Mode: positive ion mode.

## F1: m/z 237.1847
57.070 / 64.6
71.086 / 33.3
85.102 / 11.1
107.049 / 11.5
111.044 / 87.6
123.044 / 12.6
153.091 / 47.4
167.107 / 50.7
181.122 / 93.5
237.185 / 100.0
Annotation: C15H25O2+; most likely C15H24O2 as [M+H]+. No structure assigned. Retention 5.3 min.
Peak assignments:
  57.070 = C4H9+
  71.086 = C5H11+
  85.102 = C6H13+
  107.049 = C7H7O+
  111.044 = C6H7O2+
  123.044 = C7H7O2+
  153.091 = C9H13O2+ loss of C6H12
  167.107 = C10H15O2+ loss of C5H10
  181.122 = C11H17O2+ loss of C4H8
  237.185 = precursor

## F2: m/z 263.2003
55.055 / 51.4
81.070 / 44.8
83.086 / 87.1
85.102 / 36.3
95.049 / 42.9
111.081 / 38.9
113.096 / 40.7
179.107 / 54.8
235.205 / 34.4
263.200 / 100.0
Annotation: Ion formula C17H27O2+; adduct and structure open. Retention 5.4 min.
Peak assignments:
  55.055 = C4H7+
  81.070 = C6H9+
  83.086 = C6H11+
  85.102 = C6H13+
  95.049 = C6H7O+
  111.081 = C7H11O+
  113.096 = C7H13O+
  179.107 = C11H15O2+ loss of C6H12
  235.205 = C16H27O+ loss of CO
  263.200 = precursor

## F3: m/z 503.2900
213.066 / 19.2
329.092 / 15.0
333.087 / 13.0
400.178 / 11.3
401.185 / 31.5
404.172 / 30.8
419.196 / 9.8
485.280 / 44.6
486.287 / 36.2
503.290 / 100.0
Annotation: Tentative composition C31H39N2O4+. Retention 5.7 min.
Peak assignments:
  213.066 = C12H9N2O2+
  333.087 = C19H13N2O4+
  400.178 = C25H24N2O3+•
  401.185 = C25H25N2O3+
  404.172 = C24H24N2O4+•
  485.280 = C31H37N2O3+ loss of H2O
  486.287 = C31H38N2O3+•
  503.290 = precursor

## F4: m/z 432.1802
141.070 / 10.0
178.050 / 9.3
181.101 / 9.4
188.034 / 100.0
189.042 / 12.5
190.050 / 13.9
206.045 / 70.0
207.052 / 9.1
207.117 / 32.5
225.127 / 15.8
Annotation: Ion formula C26H26NO5+; adduct and structure open. This ion alone may not settle the call. Retention 5.3 min.
Peak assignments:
  141.070 = C11H9+
  178.050 = C9H8NO3+
  181.101 = C14H13+
  188.034 = C10H6NO3+
  189.042 = C10H7NO3+•
  190.050 = C10H8NO3+
  206.045 = C10H8NO4+
  207.117 = C16H15+
  225.127 = C16H17O+

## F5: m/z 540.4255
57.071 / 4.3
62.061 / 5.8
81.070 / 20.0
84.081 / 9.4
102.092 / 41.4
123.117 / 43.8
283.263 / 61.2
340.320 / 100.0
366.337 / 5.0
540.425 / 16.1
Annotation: C31H58NO6+; most likely C31H57NO6 as [M+H]+. No structure assigned. Class: Fatty Acyls. Retention 5.4 min.
Peak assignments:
  57.071 = C4H9+
  62.061 = C2H8NO+
  81.070 = C6H9+
  84.081 = C5H10N+
  102.092 = C5H12NO+
  123.117 = C9H15+
  283.263 = C18H35O2+
  340.320 = C21H42NO2+
  366.337 = C23H44NO2+
  540.425 = precursor
Chance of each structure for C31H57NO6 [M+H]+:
  CCCCCCCCCCCCCCCC(=O)OCCN1C(C)(C)CC(OC(=O)CCC(=O)O)CC1(C)C (in silico) (0.23)
  none of these (0.77)

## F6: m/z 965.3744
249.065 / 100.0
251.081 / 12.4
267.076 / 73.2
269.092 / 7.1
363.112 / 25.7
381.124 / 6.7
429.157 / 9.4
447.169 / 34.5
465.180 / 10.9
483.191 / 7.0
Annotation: Not annotated. Retention 5.6 min.

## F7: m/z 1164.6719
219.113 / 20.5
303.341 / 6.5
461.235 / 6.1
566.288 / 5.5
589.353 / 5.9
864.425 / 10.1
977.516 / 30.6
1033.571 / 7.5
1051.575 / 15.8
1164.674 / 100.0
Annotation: No confident match or formula. Retention 5.6 min.

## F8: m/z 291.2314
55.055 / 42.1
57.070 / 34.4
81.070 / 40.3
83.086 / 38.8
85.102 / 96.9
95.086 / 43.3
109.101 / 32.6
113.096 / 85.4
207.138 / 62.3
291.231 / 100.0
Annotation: Ion formula C19H31O2+; adduct and structure open. Retention 5.7 min.
Peak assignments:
  55.055 = C4H7+
  57.070 = C4H9+
  81.070 = C6H9+
  83.086 = C6H11+
  85.102 = C6H13+
  95.086 = C7H11+
  109.101 = C8H13+
  113.096 = C7H13O+
  207.138 = C13H19O2+ loss of C6H12
  291.231 = precursor

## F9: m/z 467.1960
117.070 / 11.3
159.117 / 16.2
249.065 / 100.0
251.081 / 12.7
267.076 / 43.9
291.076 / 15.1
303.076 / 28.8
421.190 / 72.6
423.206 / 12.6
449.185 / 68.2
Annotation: Ion formula C29H27N2O4+; adduct and structure open. Retention 5.6 min.
Peak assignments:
  117.070 = C9H9+
  159.117 = C12H15+
  249.065 = C15H9N2O2+
  251.081 = C15H11N2O2+
  267.076 = C15H11N2O3+
  291.076 = C17H11N2O3+
  303.076 = C18H11N2O3+
  421.190 = C28H25N2O2+ loss of CH2O2
  423.206 = C28H27N2O2+ loss of CO2
  449.185 = C29H25N2O3+ loss of H2O

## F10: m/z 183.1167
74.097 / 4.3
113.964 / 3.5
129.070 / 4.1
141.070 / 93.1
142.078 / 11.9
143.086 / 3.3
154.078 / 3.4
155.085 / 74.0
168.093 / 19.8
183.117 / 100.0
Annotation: Ion formula C14H15+; adduct and structure open. Retention 5.3 min.
Peak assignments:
  129.070 = C10H9+ loss of C4H6
  141.070 = C11H9+ loss of C3H6
  142.078 = C11H10+•
  155.085 = C12H11+ loss of C2H4
  168.093 = C13H12+•
  183.117 = precursor

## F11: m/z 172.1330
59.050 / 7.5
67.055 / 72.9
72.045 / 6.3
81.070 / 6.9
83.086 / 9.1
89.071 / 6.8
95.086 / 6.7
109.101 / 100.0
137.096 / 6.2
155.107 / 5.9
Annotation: Ion formula C9H18NO2+; adduct and structure open. Retention 5.7 min.
Peak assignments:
  59.050 = C3H7O+
  67.055 = C5H7+
  81.070 = C6H9+ loss of C3H9NO2
  83.086 = C6H11+ loss of C3H7NO2
  95.086 = C7H11+ loss of C2H7NO2
  109.101 = C8H13+ loss of CH5NO2
  137.096 = C9H13O+ loss of H2O + NH3
  155.107 = C9H15O2+ loss of NH3

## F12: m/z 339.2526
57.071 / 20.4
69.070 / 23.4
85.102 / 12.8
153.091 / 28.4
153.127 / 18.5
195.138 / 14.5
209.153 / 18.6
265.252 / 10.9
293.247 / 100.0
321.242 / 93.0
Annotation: C20H35O4+; most likely C20H34O4 as [M+H]+. No structure assigned. Retention 5.5 min.
Peak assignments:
  57.071 = C4H9+
  69.070 = C5H9+
  85.102 = C6H13+
  153.091 = C9H13O2+
  153.127 = C10H17O+
  195.138 = C12H19O2+
  209.153 = C13H21O2+
  265.252 = C18H33O+ loss of C2H2O3
  293.247 = C19H33O2+ loss of CH2O2
  321.242 = C20H33O3+ loss of H2O

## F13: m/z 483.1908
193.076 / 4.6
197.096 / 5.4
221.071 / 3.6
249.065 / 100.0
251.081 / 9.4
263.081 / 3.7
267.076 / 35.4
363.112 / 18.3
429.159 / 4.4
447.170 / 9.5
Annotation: Tentative composition C29H27N2O5+. This ion alone may not settle the call. Retention 5.6 min.
Peak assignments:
  193.076 = C13H9N2+
  197.096 = C14H13O+
  249.065 = C15H9N2O2+
  251.081 = C15H11N2O2+
  267.076 = C15H11N2O3+
  363.112 = C24H15N2O2+
  429.159 = C29H21N2O2+ loss of 3 H2O
  447.170 = C29H23N2O3+ loss of 2 H2O

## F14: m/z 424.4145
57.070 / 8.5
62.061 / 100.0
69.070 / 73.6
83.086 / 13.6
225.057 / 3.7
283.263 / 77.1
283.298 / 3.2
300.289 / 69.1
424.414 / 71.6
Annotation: C27H54NO2+; most likely C27H53NO2 as [M+H]+. No structure assigned. Retention 5.4 min.
Peak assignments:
  57.070 = C4H9+
  62.061 = C2H8NO+
  69.070 = C5H9+
  83.086 = C6H11+
  283.263 = C18H35O2+
  424.414 = precursor
Chance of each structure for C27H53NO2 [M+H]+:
  CCCCCCCCCCCCCCCC(=O)OCCN1C(C)(C)CCCC1(C)C (in silico) (0.19)
  none of these (0.81)

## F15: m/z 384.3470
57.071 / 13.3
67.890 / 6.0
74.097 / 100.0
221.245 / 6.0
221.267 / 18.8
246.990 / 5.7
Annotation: Ion formula C23H46NO3+; adduct and structure open. Retention 5.8 min.
Peak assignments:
  57.071 = C4H9+
  74.097 = C4H12N+

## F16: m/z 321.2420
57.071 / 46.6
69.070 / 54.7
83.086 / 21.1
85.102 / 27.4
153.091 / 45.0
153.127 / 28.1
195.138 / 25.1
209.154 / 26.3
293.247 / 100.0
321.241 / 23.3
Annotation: Ion formula C20H33O3+; adduct and structure open. Retention 5.5 min.
Peak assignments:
  57.071 = C4H9+
  69.070 = C5H9+
  83.086 = C6H11+
  85.102 = C6H13+
  153.091 = C9H13O2+
  153.127 = C10H17O+
  195.138 = C12H19O2+
  209.154 = C13H21O2+
  293.247 = C19H33O2+ loss of CO
  321.241 = precursor

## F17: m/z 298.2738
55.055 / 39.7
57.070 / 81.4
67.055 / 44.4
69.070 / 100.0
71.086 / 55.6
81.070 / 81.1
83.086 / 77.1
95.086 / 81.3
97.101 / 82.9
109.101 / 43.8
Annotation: Ion formula C18H36NO2+; adduct and structure open. Retention 5.5 min.
Peak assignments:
  55.055 = C4H7+
  57.070 = C4H9+
  67.055 = C5H7+
  69.070 = C5H9+
  71.086 = C5H11+
  81.070 = C6H9+
  83.086 = C6H11+
  95.086 = C7H11+
  97.101 = C7H13+
  109.101 = C8H13+

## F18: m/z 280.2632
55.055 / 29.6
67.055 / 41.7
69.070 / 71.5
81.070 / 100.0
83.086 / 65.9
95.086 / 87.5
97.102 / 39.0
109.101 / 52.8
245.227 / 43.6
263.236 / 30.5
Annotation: Ion formula C18H34NO+; adduct and structure open. Class: Fatty Acyls. Retention 5.3 min.
Peak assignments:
  55.055 = C4H7+
  67.055 = C5H7+
  69.070 = C5H9+
  81.070 = C6H9+
  83.086 = C6H11+
  95.086 = C7H11+
  97.102 = C7H13+
  109.101 = C8H13+
  245.227 = C18H29+ loss of H2O + NH3

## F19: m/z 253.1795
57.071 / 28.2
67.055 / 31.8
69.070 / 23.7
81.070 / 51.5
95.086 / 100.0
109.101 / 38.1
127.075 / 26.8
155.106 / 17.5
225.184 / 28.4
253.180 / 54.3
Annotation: Ion formula C15H25O3+; adduct and structure open. Retention 5.5 min.
Peak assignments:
  57.071 = C4H9+
  67.055 = C5H7+
  69.070 = C5H9+
  81.070 = C6H9+
  95.086 = C7H11+
  109.101 = C8H13+
  127.075 = C7H11O2+
  155.106 = C9H15O2+ loss of C6H10O
  225.184 = C14H25O2+ loss of CO
  253.180 = precursor

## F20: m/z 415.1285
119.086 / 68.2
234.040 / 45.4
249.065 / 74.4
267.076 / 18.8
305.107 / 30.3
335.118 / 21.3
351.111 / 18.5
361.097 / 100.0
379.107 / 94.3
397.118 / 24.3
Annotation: Ion formula C24H19N2O5+; adduct and structure open. This ion alone may not settle the call. Retention 5.4 min.
Peak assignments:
  119.086 = C9H11+
  234.040 = C11H8NO5+
  249.065 = C15H9N2O2+
  305.107 = C22H13N2+
  335.118 = C23H15N2O+ loss of CH4O4
  351.111 = C20H17NO5+•
  361.097 = C24H13N2O2+ loss of 3 H2O
  397.118 = C24H17N2O4+ loss of H2O

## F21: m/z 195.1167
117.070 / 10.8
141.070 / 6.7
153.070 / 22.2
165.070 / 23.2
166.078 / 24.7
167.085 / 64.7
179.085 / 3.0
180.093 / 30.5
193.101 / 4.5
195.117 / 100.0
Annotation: Ion formula C15H15+; adduct and structure open. Retention 5.5 min.
Peak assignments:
  117.070 = C9H9+ loss of C6H6
  141.070 = C11H9+ loss of C4H6
  153.070 = C12H9+ loss of C3H6
  165.070 = C13H9+ loss of C2H6
  166.078 = C13H10+•
  167.085 = C13H11+ loss of C2H4
  179.085 = C14H11+ loss of CH4
  180.093 = C14H12+•
  195.117 = precursor

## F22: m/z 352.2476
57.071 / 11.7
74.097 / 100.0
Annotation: Ion formula C20H34NO4+; adduct and structure open. Retention 5.6 min.
Peak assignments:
  57.071 = C4H9+
  74.097 = C4H12N+

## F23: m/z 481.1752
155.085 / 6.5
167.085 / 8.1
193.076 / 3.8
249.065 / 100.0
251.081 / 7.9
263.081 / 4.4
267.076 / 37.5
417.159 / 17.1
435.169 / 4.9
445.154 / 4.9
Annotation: C29H25N2O5+; most likely C29H24N2O5 as [M+H]+. No structure assigned. Retention 5.6 min.
Peak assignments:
  155.085 = C12H11+
  167.085 = C13H11+
  249.065 = C15H9N2O2+
  251.081 = C15H11N2O2+
  263.081 = C16H11N2O2+
  267.076 = C15H11N2O3+
  417.159 = C28H21N2O2+ loss of CH2O2 + H2O
  445.154 = C29H21N2O3+ loss of 2 H2O

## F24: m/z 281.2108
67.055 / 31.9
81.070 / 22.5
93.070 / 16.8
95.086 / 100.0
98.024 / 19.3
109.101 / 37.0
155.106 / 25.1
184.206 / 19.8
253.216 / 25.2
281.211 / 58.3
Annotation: Ion formula C17H29O3+; adduct and structure open. Retention 5.7 min.
Peak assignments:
  67.055 = C5H7+
  81.070 = C6H9+
  93.070 = C7H9+
  95.086 = C7H11+
  109.101 = C8H13+
  155.106 = C9H15O2+
  253.216 = C16H29O2+ loss of CO
  281.211 = precursor

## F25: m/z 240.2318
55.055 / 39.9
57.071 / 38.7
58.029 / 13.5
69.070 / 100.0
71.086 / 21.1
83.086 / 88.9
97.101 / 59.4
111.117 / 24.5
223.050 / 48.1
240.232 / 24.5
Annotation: C15H30NO+; most likely C15H29NO as [M+H]+. No structure assigned. Retention 5.7 min.
Peak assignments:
  55.055 = C4H7+
  57.071 = C4H9+
  58.029 = C2H4NO+
  69.070 = C5H9+
  71.086 = C5H11+
  83.086 = C6H11+
  97.101 = C7H13+
  111.117 = C8H15+
  240.232 = precursor
Chance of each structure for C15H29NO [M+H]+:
  N-[(E)-tetradec-2-enyl]formamide, CCCCCCCCCCCC=CCNC=O (0.19)
  none of these (0.81)

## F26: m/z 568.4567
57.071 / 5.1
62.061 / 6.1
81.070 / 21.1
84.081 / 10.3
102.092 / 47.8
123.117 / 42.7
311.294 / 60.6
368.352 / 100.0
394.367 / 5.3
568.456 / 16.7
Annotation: C33H62NO6+; most likely C33H61NO6 as [M+H]+. No structure assigned. Retention 5.5 min.
Peak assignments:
  57.071 = C4H9+
  62.061 = C2H8NO+
  81.070 = C6H9+
  84.081 = C5H10N+
  102.092 = C5H12NO+
  123.117 = C9H15+
  311.294 = C20H39O2+
  368.352 = C23H46NO2+
  394.367 = C25H48NO2+
  568.456 = precursor
Chance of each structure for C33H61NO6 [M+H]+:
  CCCCCCCCCCCCCCCCCC(=O)OCCN1C(C)(C)CC(OC(=O)CCC(=O)O)CC1(C)C (in silico) (0.22)
  none of these (0.78)

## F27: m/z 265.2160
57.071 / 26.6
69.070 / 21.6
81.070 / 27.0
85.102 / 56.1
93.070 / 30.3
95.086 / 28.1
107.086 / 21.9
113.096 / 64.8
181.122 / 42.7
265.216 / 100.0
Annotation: Ion formula C17H29O2+; adduct and structure open. Retention 5.5 min.
Peak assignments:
  57.071 = C4H9+
  69.070 = C5H9+
  81.070 = C6H9+
  85.102 = C6H13+
  93.070 = C7H9+
  95.086 = C7H11+
  107.086 = C8H11+
  113.096 = C7H13O+
  181.122 = C11H17O2+ loss of C6H12
  265.216 = precursor

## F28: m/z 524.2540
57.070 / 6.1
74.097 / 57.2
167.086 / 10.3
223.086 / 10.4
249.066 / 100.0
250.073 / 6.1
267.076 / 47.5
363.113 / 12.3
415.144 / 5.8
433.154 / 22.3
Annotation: No annotation. Retention 5.7 min.

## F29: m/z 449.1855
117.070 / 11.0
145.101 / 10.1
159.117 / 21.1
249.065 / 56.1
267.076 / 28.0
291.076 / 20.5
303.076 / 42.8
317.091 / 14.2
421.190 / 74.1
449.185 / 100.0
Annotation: Ion formula C29H25N2O3+; adduct and structure open. This ion alone may not settle the call. Retention 5.6 min.
Peak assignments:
  117.070 = C9H9+
  145.101 = C11H13+
  159.117 = C12H15+
  249.065 = C15H9N2O2+
  267.076 = C15H11N2O3+
  291.076 = C17H11N2O3+
  303.076 = C18H11N2O3+
  317.091 = C19H13N2O3+
  421.190 = C28H25N2O2+ loss of CO
  449.185 = precursor

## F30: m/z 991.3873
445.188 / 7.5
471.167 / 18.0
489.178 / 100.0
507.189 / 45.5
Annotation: No confident match or formula. Retention 5.7 min.

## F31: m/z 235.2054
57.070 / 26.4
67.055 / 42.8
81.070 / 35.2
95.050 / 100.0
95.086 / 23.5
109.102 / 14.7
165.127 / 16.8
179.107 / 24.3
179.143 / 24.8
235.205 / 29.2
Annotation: Ion formula C16H27O+; adduct and structure open. Retention 5.4 min.
Peak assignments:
  57.070 = C4H9+
  67.055 = C5H7+
  81.070 = C6H9+
  95.050 = C6H7O+
  95.086 = C7H11+
  109.102 = C8H13+
  165.127 = C11H17O+ loss of C5H10
  179.143 = C12H19O+ loss of C4H8
  235.205 = precursor

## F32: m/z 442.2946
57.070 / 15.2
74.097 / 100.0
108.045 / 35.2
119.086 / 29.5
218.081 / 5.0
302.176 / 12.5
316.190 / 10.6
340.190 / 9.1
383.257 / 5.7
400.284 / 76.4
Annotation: Best formula C27H39NO4 as [M+H]+; not identified further. Retention 5.7 min.
Peak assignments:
  57.070 = C4H9+
  74.097 = C4H12N+
  108.045 = C6H6NO+
  119.086 = C9H11+
  218.081 = C12H12NO3+
  302.176 = C18H24NO3+
  316.190 = C19H26NO3+
  340.190 = C21H26NO3+
  400.284 = C25H38NO3+ loss of C2H2O

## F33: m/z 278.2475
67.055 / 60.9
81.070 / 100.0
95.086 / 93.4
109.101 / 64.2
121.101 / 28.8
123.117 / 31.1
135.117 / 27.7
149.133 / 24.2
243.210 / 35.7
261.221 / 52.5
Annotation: Ion formula C18H32NO+; adduct and structure open. Class: Fatty Acyls. Retention 5.7 min.
Peak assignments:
  67.055 = C5H7+
  81.070 = C6H9+
  95.086 = C7H11+
  109.101 = C8H13+
  121.101 = C9H13+
  123.117 = C9H15+
  135.117 = C10H15+
  149.133 = C11H17+
  243.210 = C18H27+ loss of H2O + NH3
  261.221 = C18H29O+ loss of NH3

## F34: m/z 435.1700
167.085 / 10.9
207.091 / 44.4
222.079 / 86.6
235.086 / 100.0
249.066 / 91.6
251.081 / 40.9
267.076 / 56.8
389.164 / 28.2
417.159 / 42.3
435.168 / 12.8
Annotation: Ion formula C28H23N2O3+; adduct and structure open. Retention 5.6 min.
Peak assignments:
  167.085 = C13H11+
  207.091 = C14H11N2+
  222.079 = C14H10N2O+•
  235.086 = C15H11N2O+
  249.066 = C15H9N2O2+
  251.081 = C15H11N2O2+
  267.076 = C15H11N2O3+
  389.164 = C27H21N2O+ loss of CH2O2
  417.159 = C28H21N2O2+ loss of H2O
  435.168 = precursor

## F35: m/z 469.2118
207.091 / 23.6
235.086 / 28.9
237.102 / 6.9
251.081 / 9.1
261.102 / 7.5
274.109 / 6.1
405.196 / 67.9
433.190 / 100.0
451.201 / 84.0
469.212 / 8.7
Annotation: Ion formula C29H29N2O4+; adduct and structure open. Retention 5.6 min.
Peak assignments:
  207.091 = C14H11N2+
  235.086 = C15H11N2O+
  237.102 = C15H13N2O+
  251.081 = C15H11N2O2+
  261.102 = C17H13N2O+
  405.196 = C28H25N2O+ loss of CH2O2 + H2O
  433.190 = C29H25N2O2+ loss of 2 H2O
  451.201 = C29H27N2O3+ loss of H2O
  469.212 = precursor

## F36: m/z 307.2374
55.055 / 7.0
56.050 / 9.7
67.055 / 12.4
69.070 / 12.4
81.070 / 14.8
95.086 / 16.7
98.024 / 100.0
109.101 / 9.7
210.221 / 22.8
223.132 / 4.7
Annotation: Ion C18H31N2O2+; neutral C18H30N2O2, RDBE 5; structure open. Retention 5.8 min.
Peak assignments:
  55.055 = C4H7+
  56.050 = C3H6N+
  67.055 = C5H7+
  69.070 = C5H9+
  81.070 = C6H9+
  95.086 = C7H11+
  98.024 = C4H4NO2+
  109.101 = C8H13+
  210.221 = C14H28N+ loss of C4H3NO2

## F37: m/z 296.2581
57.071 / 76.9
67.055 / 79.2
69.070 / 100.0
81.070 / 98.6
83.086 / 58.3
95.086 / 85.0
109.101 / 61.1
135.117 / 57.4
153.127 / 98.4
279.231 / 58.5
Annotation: Ion formula C18H34NO2+; adduct and structure open. Retention 5.4 min.
Peak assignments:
  57.071 = C4H9+
  67.055 = C5H7+
  69.070 = C5H9+
  81.070 = C6H9+
  83.086 = C6H11+
  95.086 = C7H11+
  109.101 = C8H13+
  135.117 = C10H15+
  153.127 = C10H17O+
  279.231 = C18H31O2+ loss of NH3

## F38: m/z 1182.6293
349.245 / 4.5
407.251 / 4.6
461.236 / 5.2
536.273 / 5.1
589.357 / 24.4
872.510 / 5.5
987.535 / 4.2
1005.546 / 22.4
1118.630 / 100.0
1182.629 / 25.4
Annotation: Unassigned. Retention 5.5 min.

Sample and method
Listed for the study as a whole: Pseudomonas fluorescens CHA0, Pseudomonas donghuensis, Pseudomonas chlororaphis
MS platform: Q Exactive HF
Preparation in this study: Dichloromethane extraction of bacterial cultures; Q Exactive HF LC-MS/MS.
Extract: dichloromethane
Dataset: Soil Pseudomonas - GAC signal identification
